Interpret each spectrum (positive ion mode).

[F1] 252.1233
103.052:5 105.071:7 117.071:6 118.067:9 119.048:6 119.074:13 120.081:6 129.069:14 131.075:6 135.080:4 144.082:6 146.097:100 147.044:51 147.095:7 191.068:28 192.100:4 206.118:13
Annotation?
Ion C13H18NO4+, likely [M+H]+ of C13H17NO4; structure open. Class: Carboxylic acids and derivatives. (p = 0.94). Observed at 116 s.
Assigned peaks: m/z 206.118 C12H16NO2+ (loss of CH2O2); m/z 147.044 C9H7O2+ (loss of C4H11NO2); m/z 146.097 C10H12N+ (loss of C3H6O4); m/z 129.069 C10H9+ (loss of C3H9NO4); m/z 120.081 C8H10N+ (loss of C5H8O4); m/z 119.074 C8H9N+•; m/z 119.048 C8H7O+ (loss of C5H11NO3); m/z 117.071 C9H9+ (loss of C4H9NO4); m/z 105.071 C8H9+ (loss of C5H9NO4)
Candidates for C13H17NO4 [M+H]+, with the chance of each: 1-methyl hydrogen 3-phenyl-2(s),2'(s)-iminodipropionate, COC(=O)C(Cc1ccccc1)NC(C)C(=O)O 0.24; other 0.76

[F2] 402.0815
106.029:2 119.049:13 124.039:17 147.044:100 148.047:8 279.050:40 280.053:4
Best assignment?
Ion C19H16NO9+, likely [M+H]+ of C19H15NO9; structure open. Class: Carboxylic acids and derivatives. (p = 0.98). Observed at 128 s.
Assigned peaks: m/z 279.050 C13H11O7+ (loss of C6H5NO2); m/z 147.044 C9H7O2+; m/z 124.039 C6H6NO2+; m/z 119.049 C8H7O+
Candidates for C19H15NO9 [M+H]+, with the chance of each: O=C(C=Cc1ccc(O)cc1)OC(C(=O)O)C(OC(=O)c1cccnc1)C(=O)O (in silico) 0.21; other 0.79

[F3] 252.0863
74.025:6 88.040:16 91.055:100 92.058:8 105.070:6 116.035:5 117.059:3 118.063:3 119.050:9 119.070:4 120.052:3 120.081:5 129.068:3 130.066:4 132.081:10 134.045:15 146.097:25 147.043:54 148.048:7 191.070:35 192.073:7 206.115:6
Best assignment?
Level 4: C12H13NO5 | [M+H]+. Observed at 130 s.
Assigned peaks: m/z 191.070 C11H11O3+ (loss of CH3NO2); m/z 147.043 C9H7O2+ (loss of C3H7NO3); m/z 146.097 C10H12N+ (loss of C2H2O5); m/z 134.045 C4H8NO4+ (loss of C8H6O); m/z 132.081 C9H10N+ (loss of C3H4O5); m/z 130.066 C9H8N+ (loss of C3H6O5); m/z 120.081 C8H10N+ (loss of C4H4O5); m/z 119.050 C8H7O+ (loss of C4H7NO4); m/z 105.070 C8H9+ (loss of C4H5NO5); m/z 91.055 C7H7+ (loss of C5H7NO5); m/z 88.040 C3H6NO2+ (loss of C9H8O3); m/z 74.025 C2H4NO2+ (loss of C10H10O3)

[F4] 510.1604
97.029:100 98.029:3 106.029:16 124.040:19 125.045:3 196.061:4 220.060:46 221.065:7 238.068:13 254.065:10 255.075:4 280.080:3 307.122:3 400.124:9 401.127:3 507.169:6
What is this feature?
Ion C23H28NO12+, likely [M+H]+ of C23H27NO12; structure open. Class: Organooxygen compounds. (p = 0.97). Observed at 133 s.
Assigned peaks: m/z 400.124 C17H22NO10+ (loss of C6H6O2); m/z 220.060 C11H10NO4+; m/z 196.061 C9H10NO4+; m/z 124.040 C6H6NO2+; m/z 106.029 C6H4NO+; m/z 97.029 C5H5O2+
Candidates for C23H27NO12 [M+H]+, with the chance of each: O=C(OCC1(O)COC(OC2C(Oc3ccc(O)cc3)OC(CO)C(O)C2O)C1O)c1cccnc1 (in silico) 0.22; other 0.78

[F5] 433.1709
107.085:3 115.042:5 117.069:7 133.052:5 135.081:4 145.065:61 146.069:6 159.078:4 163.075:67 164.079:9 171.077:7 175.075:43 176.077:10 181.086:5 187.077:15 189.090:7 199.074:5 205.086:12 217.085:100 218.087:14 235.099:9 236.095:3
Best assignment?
Composition C19H29O11+; not identified further. (p = 1.00). Observed at 145 s.
Assigned peaks: m/z 217.085 C13H13O3+; m/z 205.086 C12H13O3+; m/z 181.086 C10H13O3+; m/z 175.075 C11H11O2+; m/z 163.075 C10H11O2+; m/z 145.065 C10H9O+; m/z 135.081 C9H11O+; m/z 117.069 C9H9+

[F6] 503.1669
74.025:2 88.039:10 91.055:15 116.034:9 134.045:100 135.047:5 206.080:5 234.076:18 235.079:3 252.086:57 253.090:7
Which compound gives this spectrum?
Composition C24H27N2O10+; not identified further. Class: Carboxylic acids and derivatives. (p = 0.99). Observed at 145 s.
Assigned peaks: m/z 252.086 C12H14NO5+; m/z 234.076 C12H12NO4+; m/z 134.045 C4H8NO4+; m/z 116.034 C4H6NO3+; m/z 91.055 C7H7+; m/z 88.039 C3H6NO2+

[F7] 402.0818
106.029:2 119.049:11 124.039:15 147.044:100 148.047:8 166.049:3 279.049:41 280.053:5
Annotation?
Ion C19H16NO9+, likely [M+H]+ of C19H15NO9; structure open. Class: Carboxylic acids and derivatives. (p = 0.98). Observed at 156 s.
Assigned peaks: m/z 279.049 C13H11O7+ (loss of C6H5NO2); m/z 147.044 C9H7O2+; m/z 124.039 C6H6NO2+; m/z 119.049 C8H7O+
Candidates for C19H15NO9 [M+H]+, with the chance of each: O=C(C=Cc1ccc(O)cc1)OC(C(=O)O)C(OC(=O)c1cccnc1)C(=O)O (in silico) 0.21; other 0.79

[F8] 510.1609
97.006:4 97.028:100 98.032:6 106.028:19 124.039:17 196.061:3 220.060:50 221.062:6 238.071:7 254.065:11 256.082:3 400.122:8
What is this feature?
Ion C23H28NO12+, likely [M+H]+ of C23H27NO12; structure open. (p = 0.97). Observed at 157 s.
Assigned peaks: m/z 254.065 C11H12NO6+; m/z 238.071 C11H12NO5+; m/z 220.060 C11H10NO4+; m/z 124.039 C6H6NO2+; m/z 106.028 C6H4NO+; m/z 97.028 C5H5O2+
Candidates for C23H27NO12 [M+H]+, with the chance of each: O=C(OCC1(O)COC(OC2C(Oc3ccc(O)cc3)OC(CO)C(O)C2O)C1O)c1cccnc1 (in silico) 0.22; other 0.78

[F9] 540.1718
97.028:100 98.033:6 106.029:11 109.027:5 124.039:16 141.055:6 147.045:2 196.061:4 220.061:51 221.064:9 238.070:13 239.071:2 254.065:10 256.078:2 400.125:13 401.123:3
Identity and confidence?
Ion C24H30NO13+, likely [M+H]+ of C24H29NO13; structure open. Class: Organooxygen compounds. (p = 0.91). Observed at 169 s.
Assigned peaks: m/z 400.125 C17H22NO10+ (loss of C7H8O3); m/z 254.065 C11H12NO6+; m/z 238.070 C11H12NO5+; m/z 220.061 C11H10NO4+; m/z 196.061 C9H10NO4+; m/z 141.055 C7H9O3+; m/z 124.039 C6H6NO2+; m/z 109.027 C6H5O2+; m/z 106.029 C6H4NO+; m/z 97.028 C5H5O2+

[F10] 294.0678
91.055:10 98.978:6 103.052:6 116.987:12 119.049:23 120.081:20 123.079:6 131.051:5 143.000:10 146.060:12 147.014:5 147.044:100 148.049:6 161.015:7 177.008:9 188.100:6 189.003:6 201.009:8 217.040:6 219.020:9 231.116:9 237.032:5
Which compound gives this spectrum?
Not annotated. Observed at 173 s.

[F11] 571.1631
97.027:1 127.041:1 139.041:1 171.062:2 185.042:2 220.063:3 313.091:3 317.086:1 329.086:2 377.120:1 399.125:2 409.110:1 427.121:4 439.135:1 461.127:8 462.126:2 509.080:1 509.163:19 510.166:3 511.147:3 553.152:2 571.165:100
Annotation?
Ion C23H32NaO15+, likely [M+Na]+ of C23H32O15; structure open. (p = 0.92). Observed at 173 s.
Assigned peaks: m/z 571.165 C23H32NaO15+ precursor; m/z 553.152 C23H30NaO14+ (loss of H2O); m/z 511.147 C23H27O13+ (loss of H5NaO2); m/z 509.163 C22H30NaO12+ (loss of CH2O3); m/z 427.121 C17H24NaO11+ (loss of C6H8O4); m/z 409.110 C17H22NaO10+ (loss of C6H10O5); m/z 399.125 C16H24NaO10+ (loss of C7H8O5); m/z 377.120 C17H22NaO8+ (loss of C6H10O7); m/z 317.086 C13H17O9+; m/z 185.042 C6H10NaO5+; m/z 171.062 C6H12NaO4+
Candidates for C23H32O15 [M+Na]+, with the chance of each: CC(O)(CC(=O)O)CC(=O)OCC1OC(Oc2ccc(O)cc2)C(OC2OCC(O)(CO)C2O)C(O)C1O (in silico) 0.19; other 0.81

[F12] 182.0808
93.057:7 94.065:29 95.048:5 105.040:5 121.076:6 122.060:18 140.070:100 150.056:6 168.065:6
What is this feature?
Ion C9H12NO3+, likely [M+H]+ of C9H11NO3; structure open. (p = 0.99). Observed at 176 s.
Assigned peaks: m/z 168.065 C8H10NO3+ (loss of CH2); m/z 150.056 C8H8NO2+ (loss of CH4O); m/z 140.070 C7H10NO2+ (loss of C2H2O); m/z 122.060 C7H8NO+ (loss of C2H4O2); m/z 95.048 C6H7O+ (loss of C3H5NO2); m/z 94.065 C6H8N+ (loss of C3H4O3)

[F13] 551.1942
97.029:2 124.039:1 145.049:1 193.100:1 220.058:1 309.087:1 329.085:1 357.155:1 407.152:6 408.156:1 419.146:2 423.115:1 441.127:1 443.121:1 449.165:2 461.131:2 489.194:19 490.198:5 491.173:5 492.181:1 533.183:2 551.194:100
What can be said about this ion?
Ion C21H36NaO15+, likely [M+Na]+ of C21H36O15; structure open. (p = 0.93). Observed at 184 s.
Assigned peaks: m/z 551.194 C21H36NaO15+ precursor; m/z 533.183 C21H34NaO14+ (loss of H2O); m/z 491.173 C19H32NaO13+ (loss of C2H4O2); m/z 489.194 C20H34NaO12+ (loss of CH2O3); m/z 407.152 C15H28NaO11+ (loss of C6H8O4); m/z 357.155 C17H25O8+ (loss of C4H11NaO7); m/z 97.029 C5H5O2+

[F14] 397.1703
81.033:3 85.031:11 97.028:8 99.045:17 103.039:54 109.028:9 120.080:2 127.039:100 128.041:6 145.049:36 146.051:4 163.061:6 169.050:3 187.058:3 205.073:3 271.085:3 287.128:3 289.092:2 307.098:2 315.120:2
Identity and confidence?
Ion C16H29O11+, likely [M+H]+ of C16H28O11; structure open. (p = 0.98). Observed at 184 s.
Assigned peaks: m/z 163.061 C6H11O5+; m/z 145.049 C6H9O4+; m/z 127.039 C6H7O3+; m/z 109.028 C6H5O2+; m/z 103.039 C4H7O3+; m/z 97.028 C5H5O2+

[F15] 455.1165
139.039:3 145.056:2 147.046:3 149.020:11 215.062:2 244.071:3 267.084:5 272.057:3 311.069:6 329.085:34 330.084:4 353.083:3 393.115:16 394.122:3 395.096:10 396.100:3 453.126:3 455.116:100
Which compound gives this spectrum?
[M+Na]+ of C18H24O12. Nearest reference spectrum Licoagroside B, Cc1occc(=O)c1OC1OC(COC(=O)CC(C)(O)CC(=O)O)C(O)C(O)C1O; the fit is partial, so an isomer is as likely. Belongs to Lipids and lipid-like molecules / Saccharolipids. Observed at 185 s.
Assigned peaks: m/z 455.116 C18H24NaO12+ precursor; m/z 395.096 C16H20NaO10+ (loss of C2H4O2); m/z 393.115 C17H22NaO9+ (loss of CH2O3); m/z 353.083 C14H18NaO9+ (loss of C4H6O3); m/z 329.085 C12H18NaO9+ (loss of C6H6O3); m/z 267.084 C11H16NaO6+ (loss of C7H8O6); m/z 149.020 C6H6NaO3+

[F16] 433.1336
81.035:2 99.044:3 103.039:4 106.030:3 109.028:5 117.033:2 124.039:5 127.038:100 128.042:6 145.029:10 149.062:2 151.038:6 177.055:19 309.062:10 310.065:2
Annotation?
C18H24O12, [M+H]+: Licoagroside B or an isomer (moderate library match). C(=O)(CC(C)(O)CC(=O)O)OCC1OC(Oc2c(C)occc2=O)C(O)C(O)C1O. Class: Saccharolipids. Observed at 185 s.
Assigned peaks: m/z 127.038 C6H7O3+; m/z 109.028 C6H5O2+; m/z 103.039 C4H7O3+; m/z 99.044 C5H7O2+

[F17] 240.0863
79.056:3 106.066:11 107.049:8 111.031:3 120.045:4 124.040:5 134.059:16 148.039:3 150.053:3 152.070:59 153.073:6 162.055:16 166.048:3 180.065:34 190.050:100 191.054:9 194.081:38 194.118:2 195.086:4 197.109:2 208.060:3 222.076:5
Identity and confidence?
Ion C11H14NO5+, likely [M+H]+ of C11H13NO5; structure open. (p = 0.98). Observed at 187 s.
Assigned peaks: m/z 222.076 C11H12NO4+ (loss of H2O); m/z 194.081 C10H12NO3+ (loss of CH2O2); m/z 190.050 C10H8NO3+ (loss of CH6O2); m/z 162.055 C9H8NO2+ (loss of C2H6O3); m/z 152.070 C8H10NO2+ (loss of C3H4O3); m/z 124.040 C6H6NO2+ (loss of C5H8O3); m/z 107.049 C7H7O+ (loss of C4H7NO4); m/z 106.066 C7H8N+ (loss of C4H6O5)
Candidates for C11H13NO5 [M+H]+, with the chance of each: monocillinol B, C=C1OC2C=C(C(=O)OC)CC(O)C2NC1=O 0.29; other 0.71

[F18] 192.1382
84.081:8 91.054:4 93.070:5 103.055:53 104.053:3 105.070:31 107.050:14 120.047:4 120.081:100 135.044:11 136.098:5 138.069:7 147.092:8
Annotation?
Ion C12H18NO+, likely [M+H]+ of C12H17NO; structure open. (p = 0.93). Observed at 188 s.
Assigned peaks: m/z 120.081 C8H10N+ (loss of C4H8O); m/z 105.070 C8H9+ (loss of C4H9NO); m/z 103.055 C8H7+ (loss of C4H11NO); m/z 93.070 C7H9+ (loss of C5H9NO); m/z 84.081 C5H10N+ (loss of C7H8O)
Candidates, with the chance of each: CC1(C)COC(c2ccccc2)CN1 as [M+H]+ 0.13; Fepradinol, CC(C)(CO)NCC(O)c1ccccc1 as [M+H-H2O]+ 0.05; other 0.82

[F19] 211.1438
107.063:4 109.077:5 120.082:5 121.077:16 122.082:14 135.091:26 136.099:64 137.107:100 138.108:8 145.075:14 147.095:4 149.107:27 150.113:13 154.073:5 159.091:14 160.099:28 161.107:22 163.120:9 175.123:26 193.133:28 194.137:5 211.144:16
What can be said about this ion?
Ion C11H19N2O2+, likely [M+H]+ of C11H18N2O2; structure open. Class: Diazines. (p = 0.99). Observed at 188 s.
Assigned peaks: m/z 211.144 C11H19N2O2+ precursor; m/z 193.133 C11H17N2O+ (loss of H2O); m/z 175.123 C11H15N2+ (loss of 2 H2O); m/z 161.107 C10H13N2+ (loss of CH6O2); m/z 160.099 C10H12N2+•; m/z 159.091 C10H11N2+ (loss of CH8O2); m/z 149.107 C9H13N2+ (loss of C2H6O2); m/z 137.107 C8H13N2+ (loss of C3H6O2); m/z 136.099 C8H12N2+•; m/z 135.091 C8H11N2+ (loss of C3H8O2); m/z 121.077 C7H9N2+ (loss of C4H10O2)

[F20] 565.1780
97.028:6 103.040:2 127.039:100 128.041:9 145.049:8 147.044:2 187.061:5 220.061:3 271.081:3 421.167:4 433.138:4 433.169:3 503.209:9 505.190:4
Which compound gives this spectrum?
Ion C23H33O16+, likely [M+H]+ of C23H32O16; structure open. (p = 0.95). Observed at 189 s.
Assigned peaks: m/z 187.061 C8H11O5+; m/z 145.049 C6H9O4+; m/z 127.039 C6H7O3+; m/z 97.028 C5H5O2+
Candidates for C23H32O16 [M+H]+, with the chance of each: Cc1occc(=O)c1OC1OC(COC(=O)CC(C)(O)CC(=O)O)C(O)C(O)C1OC1OCC(O)(CO)C1O 0.44; other 0.56

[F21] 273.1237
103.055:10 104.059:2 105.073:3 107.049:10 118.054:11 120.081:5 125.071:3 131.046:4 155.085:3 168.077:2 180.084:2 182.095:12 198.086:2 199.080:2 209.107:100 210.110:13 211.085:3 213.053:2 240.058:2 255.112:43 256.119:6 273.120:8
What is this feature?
Ion C15H17N2O3+, likely [M+H]+ of C15H16N2O3; structure open. Class: Carboxylic acids and derivatives. (p = 0.99). Observed at 190 s.
Assigned peaks: m/z 273.120 C15H17N2O3+ precursor; m/z 255.112 C15H15N2O2+ (loss of H2O); m/z 209.107 C14H13N2+ (loss of CH2O2 + H2O); m/z 182.095 C10H14O3+•; m/z 120.081 C8H10N+ (loss of C7H7NO3); m/z 107.049 C7H7O+ (loss of C8H10N2O2)

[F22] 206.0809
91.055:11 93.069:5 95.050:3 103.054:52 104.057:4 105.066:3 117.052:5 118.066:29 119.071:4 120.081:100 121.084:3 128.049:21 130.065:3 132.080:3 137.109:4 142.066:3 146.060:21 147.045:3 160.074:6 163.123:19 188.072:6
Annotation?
Composition C11H12NO3+; not identified further. (p = 1.00). Observed at 192 s.
Assigned peaks: m/z 146.060 C9H8NO+ (loss of C2H4O2); m/z 128.049 C9H6N+ (loss of C2H6O3); m/z 120.081 C8H10N+ (loss of C3H2O3); m/z 118.066 C8H8N+ (loss of C3H4O3); m/z 103.054 C8H7+ (loss of C3H5NO3); m/z 91.055 C7H7+ (loss of C4H5NO3)
Candidates for C11H11NO3 [M+H]+, with the chance of each: 3-(2,3-dihydroindol-1-yl)-3-oxopropanoic acid, O=C(O)CC(=O)N1CCc2ccccc21 0.12; O=C(O)CC(=O)NC=Cc1ccccc1 (in silico) 0.03; other 0.85

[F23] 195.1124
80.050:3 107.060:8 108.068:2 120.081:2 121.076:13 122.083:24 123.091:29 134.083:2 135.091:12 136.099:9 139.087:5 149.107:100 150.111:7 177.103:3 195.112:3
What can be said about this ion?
Ion C10H15N2O2+, likely [M+H]+ of C10H14N2O2; structure open. Class: Diazines. (p = 0.96). Observed at 193 s.
Assigned peaks: m/z 195.112 C10H15N2O2+ precursor; m/z 149.107 C9H13N2+ (loss of CH2O2); m/z 139.087 C7H11N2O+ (loss of C3H4O); m/z 135.091 C8H11N2+ (loss of C2H4O2); m/z 123.091 C7H11N2+ (loss of C3H4O2); m/z 122.083 C7H10N2+•; m/z 121.076 C7H9N2+ (loss of C3H6O2); m/z 107.060 C6H7N2+ (loss of C4H8O2)
Candidates for C10H14N2O2 [M+H]+, with the chance of each: 4-(5,6-dimethylpyrazin-2-yl)butanoic acid, Cc1ncc(CCCC(=O)O)nc1C 0.10; Cc1cnc(C)c(CCCC(=O)O)n1 (in silico) 0.07; Cc1cnc(CCCC(=O)O)c(C)n1 (in silico) 0.04; other 0.79

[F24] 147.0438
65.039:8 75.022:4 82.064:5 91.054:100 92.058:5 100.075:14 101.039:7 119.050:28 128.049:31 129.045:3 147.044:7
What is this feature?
Composition C9H7O2+; not identified further. (p = 1.00). Observed at 194 s.
Assigned peaks: m/z 147.044 C9H7O2+ precursor; m/z 119.050 C8H7O+ (loss of CO); m/z 101.039 C8H5+ (loss of CH2O2); m/z 91.054 C7H7+ (loss of C2O2); m/z 65.039 C5H5+ (loss of C4H2O2)

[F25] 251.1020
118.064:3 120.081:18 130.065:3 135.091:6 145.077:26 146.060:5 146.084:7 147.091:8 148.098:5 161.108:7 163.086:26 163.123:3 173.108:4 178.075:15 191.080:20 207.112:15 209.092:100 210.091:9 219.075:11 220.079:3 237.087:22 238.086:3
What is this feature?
Ion C12H15N2O4+, likely [M+H]+ of C12H14N2O4; structure open. (p = 0.97). Observed at 201 s.
Assigned peaks: m/z 237.087 C11H13N2O4+ (loss of CH2); m/z 209.092 C10H13N2O3+ (loss of C2H2O); m/z 173.108 C11H13N2+ (loss of CH2O4); m/z 163.086 C9H11N2O+ (loss of C3H4O3); m/z 161.108 C10H13N2+ (loss of C2H2O4); m/z 147.091 C9H11N2+ (loss of C3H4O4); m/z 146.060 C9H8NO+ (loss of C3H7NO3); m/z 145.077 C9H9N2+ (loss of C3H6O4); m/z 135.091 C8H11N2+ (loss of C4H4O4); m/z 120.081 C8H10N+ (loss of C4H5NO4)
Candidates for C12H14N2O4 [M+H]+, with the chance of each: COC(=O)c1cc(N2CCCC2C(=O)O)ccn1 0.17; COC(=O)c1ccc(N2CCCC2C(=O)O)cn1 (in silico) 0.13; other 0.70

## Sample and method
Source given for the study: food metagenome
Acquired on: maXis
This injection: material: peanut; method: dilution 5x
Data set: GFOP - subsets - Qemistree
Repository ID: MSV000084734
